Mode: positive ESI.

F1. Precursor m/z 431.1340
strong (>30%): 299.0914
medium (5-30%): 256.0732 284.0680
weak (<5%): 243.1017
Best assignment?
Ion C22H23O9+, likely [M+H]+ of C22H22O9; structure open. Class: Isoflavonoids. Confidence 0.99. Energy setting: 27.5.
Peak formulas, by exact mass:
  299.0914 = C17H15O5+ (C5H8O4 lost)
  284.0680 = C16H12O5+•
Possible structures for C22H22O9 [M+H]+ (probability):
  COc1ccc(-c2coc3cc(OC4OCC(O)C(O)C4O)c(OC)cc3c2=O)cc1 (in silico): 0.08
  COc1ccc(-c2coc3cc(OC4OC(CO)C(O)C4O)c(OC)cc3c2=O)cc1 (in silico): 0.05
  COc1ccc(-c2coc3c(OC)c(OC4OC(CO)C(O)C4O)ccc3c2=O)cc1 (in silico): 0.03
  not listed: 0.84

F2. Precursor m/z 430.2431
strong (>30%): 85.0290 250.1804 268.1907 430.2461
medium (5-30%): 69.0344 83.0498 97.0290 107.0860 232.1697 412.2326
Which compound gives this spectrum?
Ion formula C21H36NO8+; adduct and structure open. Confidence 0.99. Energy setting: 27.5.
Peak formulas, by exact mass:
  430.2461 = precursor
  412.2326 = C21H34NO7+ (H2O lost)
  268.1907 = C15H26NO3+ (C6H10O5 lost)
  250.1804 = C15H24NO2+ (C6H12O6 lost)
  232.1697 = C15H22NO+ (C6H14O7 lost)
  107.0860 = C8H11+
  97.0290 = C5H5O2+
  85.0290 = C4H5O2+
  83.0498 = C5H7O+
  69.0344 = C4H5O+

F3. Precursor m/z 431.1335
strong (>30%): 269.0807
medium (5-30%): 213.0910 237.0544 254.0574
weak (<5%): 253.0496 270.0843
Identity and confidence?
Neutral formula C22H22O9 ([M+H]+); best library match Ononin, SMILES OCC1OC(Oc2ccc3c(=O)c(-c4ccc(OC)cc4)coc3c2)C(O)C(O)C1O. Regioisomers cannot be ruled out by MS2. Energy setting: 27.5.
Peak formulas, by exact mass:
  269.0807 = C16H13O4+ (C6H10O5 lost)
  253.0496 = C15H9O4+ (C7H14O5 lost)
  237.0544 = C15H9O3+ (C7H14O6 lost)
  213.0910 = C14H13O2+

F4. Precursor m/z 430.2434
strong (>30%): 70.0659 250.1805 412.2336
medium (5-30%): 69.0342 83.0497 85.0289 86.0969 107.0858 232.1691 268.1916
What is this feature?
Ion formula C21H36NO8+; adduct and structure open. Confidence 0.99. Energy setting: 27.5.
Peak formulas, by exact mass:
  412.2336 = C21H34NO7+ (H2O lost)
  268.1916 = C15H26NO3+ (C6H10O5 lost)
  250.1805 = C15H24NO2+ (C6H12O6 lost)
  232.1691 = C15H22NO+ (C6H14O7 lost)
  107.0858 = C8H11+
  86.0969 = C5H12N+
  85.0289 = C4H5O2+
  83.0497 = C5H7O+
  70.0659 = C4H8N+
  69.0342 = C4H5O+

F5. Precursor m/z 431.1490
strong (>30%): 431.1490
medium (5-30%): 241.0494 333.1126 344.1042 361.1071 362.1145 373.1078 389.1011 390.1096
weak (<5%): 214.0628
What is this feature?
Ion formula C26H23O6+; adduct and structure open. Confidence 0.91. Energy setting: 27.5.
Peak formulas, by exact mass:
  431.1490 = precursor
  390.1096 = C23H18O6+•
  389.1011 = C23H17O6+ (C3H6 lost)
  373.1078 = C23H17O5+ (C3H6O lost)
  362.1145 = C22H18O5+•
  361.1071 = C22H17O5+ (C4H6O lost)
  344.1042 = C22H16O4+•
  333.1126 = C21H17O4+ (C5H6O2 lost)
  241.0494 = C14H9O4+ (C12H14O2 lost)
  214.0628 = C13H10O3+•

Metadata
Species named by the depositors: Indigofera bungeana
Instrument: Q Exactive
Project: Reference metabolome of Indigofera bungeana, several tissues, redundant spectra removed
